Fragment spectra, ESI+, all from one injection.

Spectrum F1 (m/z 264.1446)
Main peaks [over 25%] at m/z 182.1174 [C10H16NO2+ (loss of CH6O4)]; 200.1285 [C10H18NO3+ (loss of CH2O2 + H2O)].
Other peaks [up to 25%] at m/z 85.0298; 86.0966 [C5H12N+]; 87.0327; 98.0959; 99.0438; 114.0555; 126.0547 [C6H8NO2+]; 128.1074 [C7H14NO+]; 131.0577; 144.0653; 150.0552 [C8H8NO2+]; 152.0568; 154.0515; 164.1068; 166.0726; 201.1310; 218.1388 [C10H20NO4+ (loss of CH2O2)]; 228.1235 [C11H18NO4+ (loss of 2 H2O)]; 229.1268; 246.1345 [C11H20NO5+ (loss of H2O)].
C11H22NO6+; most likely C11H21NO6 as [M+H]+. No structure assigned. Class: Carboxylic acids and derivatives. Eluted at 0.4 min.
Ranked candidates for C11H21NO6 [M+H]+: CC(C)CC(NCC(=O)C(O)C(O)CO)C(=O)O: 0.19; CC(C)CC(NCC1(O)OCC(O)C1O)C(=O)O (in silico): 0.16; something else: 0.65

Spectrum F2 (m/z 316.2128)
Main peaks [over 25%] at m/z 102.0917 [C5H12NO+].
Other peaks [up to 25%] at m/z 81.0700 [C6H9+]; 84.0807 [C5H10N+]; 103.0942; 115.0399 [C5H7O3+]; 120.0879; 123.0427; 123.1180 [C9H15+]; 124.1198; 128.1071 [C7H14NO+]; 144.0588; 147.0429; 159.1125; 184.1721; 223.0560; 316.2119 [C16H30NO5+ precursor].
C16H30NO5+; most likely C16H29NO5 as [M+H]+. No structure assigned. Class: Fatty Acyls. Eluted at 2.5 min.
Ranked candidates for C16H29NO5 [M+H]+: COC(=O)CCC(=O)OCCN1C(C)(C)CC(O)CC1(C)C: 0.11; CC1(C)CC(OC(=O)CCCC(=O)O)CC(C)(C)N1CCO (in silico): 0.03; COC(=O)CCC(=O)OC1CC(C)(C)N(CCO)C(C)(C)C1 (in silico): 0.03; something else: 0.83

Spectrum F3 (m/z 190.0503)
Main peaks [over 25%] at m/z 116.0501 [C8H6N+ (loss of C2H2O3)]; 144.0441 [C9H6NO+ (loss of CH2O2)]; 162.0553 [C9H8NO2+ (loss of CO)].
Other peaks [up to 25%] at m/z 89.0385 [C7H5+]; 100.0187; 117.0523; 129.0776; 145.0262; 145.0488; 163.0574.
Level 2: Kynurenic acid | C10H7NO3 | [M+H]+ | O=C(O)c1cc(=O)c2ccccc2[nH]1 Stereochemistry is not determined. Belongs to Quinolines and derivatives. Eluted at 3.4 min.

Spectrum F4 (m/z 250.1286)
Main peaks [over 25%] at m/z 136.0618; 168.1024 [C9H14NO2+ (loss of CH6O4)]; 186.1125 [C9H16NO3+ (loss of CH2O2 + H2O)].
Other peaks [up to 25%] at m/z 84.0813 [C5H10N+]; 87.0332; 110.0340; 114.0914 [C6H12NO+]; 126.0924 [C7H12NO+]; 131.0578; 136.9322; 137.0461; 144.1027 [C7H14NO2+]; 150.0550 [C8H8NO2+]; 150.0920 [C9H12NO+]; 153.0410; 154.0250; 187.1169; 196.0968 [C10H14NO3+ (loss of 3 H2O)]; 204.1210; 214.1083 [C10H16NO4+ (loss of 2 H2O)]; 230.1385; 232.1184 [C10H18NO5+ (loss of H2O)].
C10H20NO6+; most likely C10H19NO6 as [M+H]+. No structure assigned. Eluted at 0.3 min.

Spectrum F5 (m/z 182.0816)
Main peaks [over 25%] at m/z 91.0549 [C7H7+ (loss of C2H5NO3)]; 95.0490 [C6H7O+ (loss of C3H5NO2)]; 119.0496 [C8H7O+ (loss of CH5NO2)]; 123.0445 [C7H7O2+ (loss of C2H5NO)]; 136.0765 [C8H10NO+ (loss of CH2O2)].
Other peaks [up to 25%] at m/z 92.0585; 93.0571; 94.0658 [C6H8N+ (loss of C3H4O3)]; 97.9691; 107.0494 [C7H7O+ (loss of C2H5NO2)]; 109.0665; 110.0622; 112.0396; 113.9646; 118.0652; 120.0509; 122.0595; 135.0919; 137.1064; 147.0437 [C9H7O2+ (loss of H2O + NH3)]; 148.0391; 166.0505.
Tentative: Tyrosine (C9H11NO3, [M+H]+), NC(Cc1ccc(O)cc1)C(=O)O, or a close isomer. Alternative with the same formula: 3-Hydroxyphenylalanine (NC(Cc1cccc(O)c1)C(=O)O). Eluted at 0.4 min.

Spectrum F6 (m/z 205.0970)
Main peaks [over 25%] at m/z 115.0538 [C9H7+ (loss of C2H6N2O2)]; 118.0649 [C8H8N+ from *c1c[nH]c2ccccc12]; 142.0659 [C10H8N+ (loss of CH5NO2)]; 143.0730 [C10H9N+•]; 144.0805 [C10H10N+ (loss of CH3NO2)]; 146.0611 [C9H8NO+ (loss of C2H5NO)].
Other peaks [up to 25%] at m/z 91.0546 [C7H7+]; 116.0575; 117.0581 [C8H7N+•]; 119.0678; 130.0662 [C9H8N+ indolylmethyl (quinolinium)]; 132.0829; 145.0853; 147.0642; 155.0602; 156.9725; 159.0927 [C10H11N2+ tryptophan immonium]; 170.0594 [C11H8NO+ (loss of H2O + NH3)]; 178.0500; 188.0667.
Neutral formula C11H12N2O2 ([M+H]+); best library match Tryptophan, SMILES C(c1c[nH]c2ccccc12)C(N)C(=O)O. Eluted at 1.0 min.

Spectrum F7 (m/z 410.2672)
Main peaks [over 25%] at m/z 238.2529 [C16H32N+].
Other peaks [up to 25%] at m/z 98.9848; 137.0567; 142.0263; 142.9359; 147.1190; 155.0116 [C3H8O5P+]; 195.1007; 196.1425; 233.1498; 239.2581; 256.2618; 257.2714; 325.2062; 336.2316 [C16H35NO4P+ (loss of C3H6O2)]; 392.2573.
[M+H]+ of LPE O-14:1, C19H40NO6P. Eluted at 6.0 min.

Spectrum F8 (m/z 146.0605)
Main peaks [over 25%] at m/z 128.0498 [C9H6N+ (loss of H2O)]; 146.0609 [C9H8NO+ precursor].
Other peaks [up to 25%] at m/z 77.0396; 101.0205; 101.0388 [C8H5+ (loss of CH3NO)]; 102.0375; 129.0502; 130.0436.
Ion formula C9H8NO+; adduct and structure open. Eluted at 3.0 min.

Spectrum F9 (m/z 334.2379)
Main peaks [over 25%] at m/z 334.2365 [C20H32NO3+ precursor].
Other peaks [up to 25%] at m/z 95.0855 [C7H11+]; 123.0832; 149.0565; 160.1155; 169.1028; 179.0692; 190.1234 [C12H16NO+]; 204.1394 [C13H18NO+]; 244.2066 [C17H26N+ (loss of C3H6O3)]; 272.2028 [C18H26NO+ (loss of C2H6O2)]; 273.2053.
Ion formula C20H32NO3+; adduct and structure open. Eluted at 4.3 min.
Ranked candidates for C20H31NO3 [M+H]+: CCC(C=O)(Cc1cc(CCCCC2CC2)c(C)cn1)OCOC: 0.13; COCOC(Cc1cc(C2CC2)ccn1)(C(C)=O)C(C)CC(C)C: 0.05; COCOC(Cc1cc(CCCC2CC2)ccn1)(C(C)=O)C(C)C: 0.04; something else: 0.78

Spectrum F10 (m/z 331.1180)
Main peaks [over 25%] at m/z 221.0964 [C16H13O+]; 225.0916 [C15H13O2+]; 249.0915 [C17H13O2+ (loss of CH6O4)]; 267.1019 [C17H15O3+ (loss of CH2O2 + H2O)].
Other peaks [up to 25%] at m/z 107.0491 [C7H7O+]; 145.0648 [C10H9O+]; 173.0599 [C11H9O2+]; 179.0858 [C14H11+]; 197.0965 [C14H13O+]; 207.0808 [C15H11O+]; 210.0675; 211.0737; 222.0995; 226.0947; 239.1074 [C16H15O2+ (loss of C2H4O4)]; 250.0948; 253.0859 [C16H13O3+ (loss of C2H6O3)]; 268.1041; 271.0966 [C16H15O4+ (loss of C2H4O2)]; 277.0862 [C18H13O3+ (loss of 3 H2O)]; 295.0963 [C18H15O4+ (loss of 2 H2O)]; 296.1002.
C18H19O6+; most likely C18H18O6 as [M+H]+. No structure assigned. Eluted at 3.7 min.

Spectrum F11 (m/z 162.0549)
Main peaks [over 25%] at m/z 89.0393 [C7H5+ (loss of C2H3NO2)]; 116.0495 [C8H6N+ (loss of CH2O2)]; 144.0444 [C9H6NO+ (loss of H2O)]; 162.0546 [C9H8NO2+ precursor].
Other peaks [up to 25%] at m/z 117.0533; 144.0775; 145.0461.
C9H8NO2+; most likely C9H7NO2 as [M+H]+. No structure assigned. Eluted at 1.3 min.
Ranked candidates for C9H7NO2 [M+H]+: 2,4-Quinolinediol, Oc1cc(O)c2ccccc2n1: 0.19; 2,8-Quinolinediol, O=c1ccc2cccc(O)c2[nH]1: 0.06; quinoline-2,6-diol, Oc1ccc2nc(O)ccc2c1: 0.04; 7-hydroxy-1H-quinolin-2-one, O=c1ccc2ccc(O)cc2[nH]1: 0.04; something else: 0.67

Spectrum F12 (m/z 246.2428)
Main peaks [over 25%] at m/z 246.2432 [C14H32NO2+ precursor].
Other peaks [up to 25%] at m/z 84.9601; 88.0753 [C4H10NO+]; 106.0839; 121.0657; 184.2060 [C12H26N+ (loss of C2H6O2)]; 185.0510; 202.2199; 228.2334 [C14H30NO+ (loss of H2O)]; 229.2396; 244.2068.
Ion formula C14H32NO2+; adduct and structure open. Eluted at 4.6 min.
Ranked candidates: 2-[decyl(2-hydroxyethyl)amino]ethanol, CCCCCCCCCCN(CCO)CCO as [M+H]+: 0.16; Myristic acid, CCCCCCCCCCCCCC(=O)O as [M+NH4]+: 0.06; something else: 0.78

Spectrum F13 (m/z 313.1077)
Main peaks [over 25%] at m/z 247.0757 [C17H11O2+ (loss of CH6O3)].
Other peaks [up to 25%] at m/z 107.0491 [C7H7O+]; 121.0290 [C7H5O2+]; 145.0648 [C10H9O+]; 147.0449 [C9H7O2+]; 173.0592; 191.0853 [C15H11+]; 209.0971; 211.0755 [C14H11O2+]; 219.0807 [C16H11O+ (loss of C2H6O4)]; 220.0846; 221.0967 [C16H13O+ (loss of C2H4O4)]; 231.0790; 237.0903 [C16H13O2+ (loss of C2H4O3)]; 248.0795; 249.0886; 253.0859 [C16H13O3+ (loss of C2H4O2)]; 265.0864 [C17H13O3+ (loss of CH4O2)]; 267.1026; 275.0707; 277.0851 [C18H13O3+ (loss of 2 H2O)]; 311.0910.
Ion formula C18H17O5+; adduct and structure open. Eluted at 3.5 min.

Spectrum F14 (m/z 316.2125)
Main peaks [over 25%] at m/z 102.0915 [C5H12NO+]; 123.1174 [C9H15+].
Other peaks [up to 25%] at m/z 81.0705 [C6H9+]; 84.0811 [C5H10N+]; 87.0450; 95.0870; 103.0948; 115.0395 [C5H7O3+]; 121.1001; 123.0435; 124.1194; 128.1069 [C7H14NO+]; 133.0491; 149.0616; 170.0583; 184.1699; 213.0444; 254.1839; 316.2143 [C16H30NO5+ precursor].
C16H30NO5+; most likely C16H29NO5 as [M+H]+. No structure assigned. Class: Fatty Acyls. Eluted at 2.5 min.
Ranked candidates for C16H29NO5 [M+H]+: COC(=O)CCC(=O)OCCN1C(C)(C)CC(O)CC1(C)C: 0.11; CC1(C)CC(OC(=O)CCCC(=O)O)CC(C)(C)N1CCO (in silico): 0.03; COC(=O)CCC(=O)OC1CC(C)(C)N(CCO)C(C)(C)C1 (in silico): 0.03; something else: 0.83

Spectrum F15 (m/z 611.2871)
Main peaks [over 25%] at m/z 609.2700; 611.2834 [C28H36FN10O5+ precursor].
Other peaks [up to 25%] at m/z 123.0439 [C7H7O2+]; 477.2273; 489.2251; 505.2665; 521.2570 [C25H30FN10O2+ (loss of C3H6O3)]; 531.2394 [C26H28FN10O2+ (loss of C2H8O3)]; 533.2559 [C26H30FN10O2+ (loss of C2H6O3)]; 534.2635; 549.2459 [C26H31N9O5+•]; 550.2587; 551.2635 [C26H32FN10O3+ (loss of C2H4O2)]; 552.2767; 553.2772; 559.2336 [C27H28FN10O3+ (loss of CH8O2)]; 561.2520 [C27H30FN10O3+ (loss of CH6O2)]; 562.2563; 579.2618 [C27H32FN10O4+ (loss of CH4O)]; 591.2571; 593.2784 [C28H34FN10O4+ (loss of H2O)]; 594.2812.
Level 4: C28H35FN10O5 | [M+H]+. Eluted at 7.8 min.

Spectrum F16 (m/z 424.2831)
Main peaks [over 25%] at m/z 252.2697 [C17H34N+].
Other peaks [up to 25%] at m/z 83.0857 [C6H11+]; 84.0801 [C5H10N+]; 98.9854; 123.0426; 155.0099 [C3H8O5P+]; 237.1077; 253.2700; 270.2805 [C17H36NO+]; 271.2815; 350.2421; 351.2560; 406.2708 [C20H41NO5P+ (loss of H2O)]; 424.2834 [C20H43NO6P+ precursor].
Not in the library, but it fragments like LPE O-16:1 offset by -14.0157 = -CH2. Formula C20H42NO6P, [M+H]+. Most simply one CH2 fewer (demethylated form or lower homolog), position undetermined. The scaffold is a hypothesis. Eluted at 6.3 min.

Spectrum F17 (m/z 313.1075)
Main peaks [over 25%] at m/z 207.0806 [C15H11O+]; 221.0965 [C16H13O+ (loss of C2H4O4)]; 225.0914 [C15H13O2+ (loss of C3H4O3)]; 249.0913 [C17H13O2+ (loss of CH2O2 + H2O)]; 267.1017 [C17H15O3+ (loss of CH2O2)]; 295.0960 [C18H15O4+ (loss of H2O)].
Other peaks [up to 25%] at m/z 107.0497 [C7H7O+]; 145.0651 [C10H9O+]; 173.0601 [C11H9O2+]; 179.0858 [C14H11+]; 197.0963 [C14H13O+]; 210.0686 [C14H10O2+•]; 211.0744; 222.1002; 226.0948; 239.1080 [C16H15O2+ (loss of C2H2O3)]; 250.0945; 253.0869 [C16H13O3+ (loss of C2H4O2)]; 268.1053; 271.0971 [C16H15O4+ (loss of C2H2O)]; 277.0865 [C18H13O3+ (loss of 2 H2O)]; 278.0894.
Ion formula C18H17O5+; adduct and structure open. Eluted at 3.7 min.

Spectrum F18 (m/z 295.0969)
Main peaks [over 25%] at m/z 221.0964 [C16H13O+ (loss of C2H2O3)]; 225.0910 [C15H13O2+ (loss of C3H2O2)]; 249.0914 [C17H13O2+ (loss of CH2O2)]; 267.1020 [C17H15O3+ (loss of CO)]; 295.0968 [C18H15O4+ precursor].
Other peaks [up to 25%] at m/z 107.0497 [C7H7O+]; 145.0652 [C10H9O+]; 173.0602 [C11H9O2+]; 179.0864 [C14H11+]; 197.0972 [C14H13O+ (loss of C4H2O3)]; 203.0853 [C16H11+ (loss of C2H4O4)]; 207.0805 [C15H11O+ (loss of C3H4O3)]; 208.0846; 210.0678 [C14H10O2+•]; 211.0747 [C14H11O2+ (loss of C4H4O2)]; 222.0993; 226.0945; 239.1073 [C16H15O2+ (loss of C2O2)]; 250.0946; 253.0861 [C16H13O3+ (loss of C2H2O)]; 268.1049; 277.0867 [C18H13O3+ (loss of H2O)].
Ion formula C18H15O4+; adduct and structure open. Eluted at 3.7 min.

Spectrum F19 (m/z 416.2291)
Main peaks [over 25%] at m/z 159.0646 [C7H11O4+]; 202.1073 [C9H16NO4+]; 216.1233 [C10H18NO4+].
Other peaks [up to 25%] at m/z 81.0695; 84.0817 [C5H10N+]; 86.0988; 99.0446 [C5H7O2+]; 102.0910 [C5H12NO+]; 115.0403; 123.1169 [C9H15+]; 124.1201; 138.0626; 145.0500 [C6H9O4+]; 158.0620; 160.0701; 174.0722; 176.0901; 217.1265; 228.1257; 241.0897; 242.1437; 416.2263 [C20H34NO8+ precursor].
C20H34NO8+; most likely C20H33NO8 as [M+H]+. No structure assigned. Eluted at 3.0 min.
Ranked candidates for C20H33NO8 [M+H]+: COC(=O)CCC(=O)OCCN1C(C)(C)CC(OC(=O)CCC(=O)O)CC1(C)C (in silico): 0.17; something else: 0.83

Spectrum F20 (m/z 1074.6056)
Main peaks [over 25%] at m/z 588.3173; 961.5184 [C50H73N8O9S+]; 1074.6064 [C56H84N9O10S+ precursor].
Other peaks [up to 25%] at m/z 342.1819; 374.2132; 461.2542; 489.2488; 491.2654; 560.3177; 589.3215; 701.3992; 702.4120; 733.4277; 784.4457; 848.4423; 849.4365; 933.5403; 962.5172; 963.5312; 1010.5996; 1011.6068; 1046.6074 [C55H84N9O9S+ (loss of CO)].
C56H84N9O10S+; most likely C56H83N9O10S as [M+H]+. No structure assigned. Class: Carboxylic acids and derivatives. Eluted at 6.0 min.
Ranked candidates for C56H83N9O10S [M+H]+: CCC(C)C1N=C(O)C(CC(C)C)N=C(O)C(CC[S+](C)[O-])N=C(O)C(C(C)CC)N=C(O)C(C(C)C)N=C(O)C(Cc2ccccc2)N=C(O)C(Cc2ccccc2)N=C(O)C2CCCN2C(=O)C2CCCN2C1=O: 0.49; Cyclolinopeptide C, CCC(C)C1NC(=O)C(CC[S+](C)[O-])NC(=O)C(C(C)CC)NC(=O)C(C(C)C)NC(=O)C(Cc2ccccc2)NC(=O)C(Cc2ccccc2)NC(=O)C2CCCN2C(=O)C2CCCN2C(=O)C(C(C)CC)NC1=O: 0.18; something else: 0.33

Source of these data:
Organism or sample type: Ceratotherium simum simum
Mass spectrometer: maXis
Preparation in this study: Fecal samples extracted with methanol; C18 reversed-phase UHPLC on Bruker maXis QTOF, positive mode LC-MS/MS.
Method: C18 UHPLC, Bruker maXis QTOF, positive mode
Extract: methanol
Material: feces
Project: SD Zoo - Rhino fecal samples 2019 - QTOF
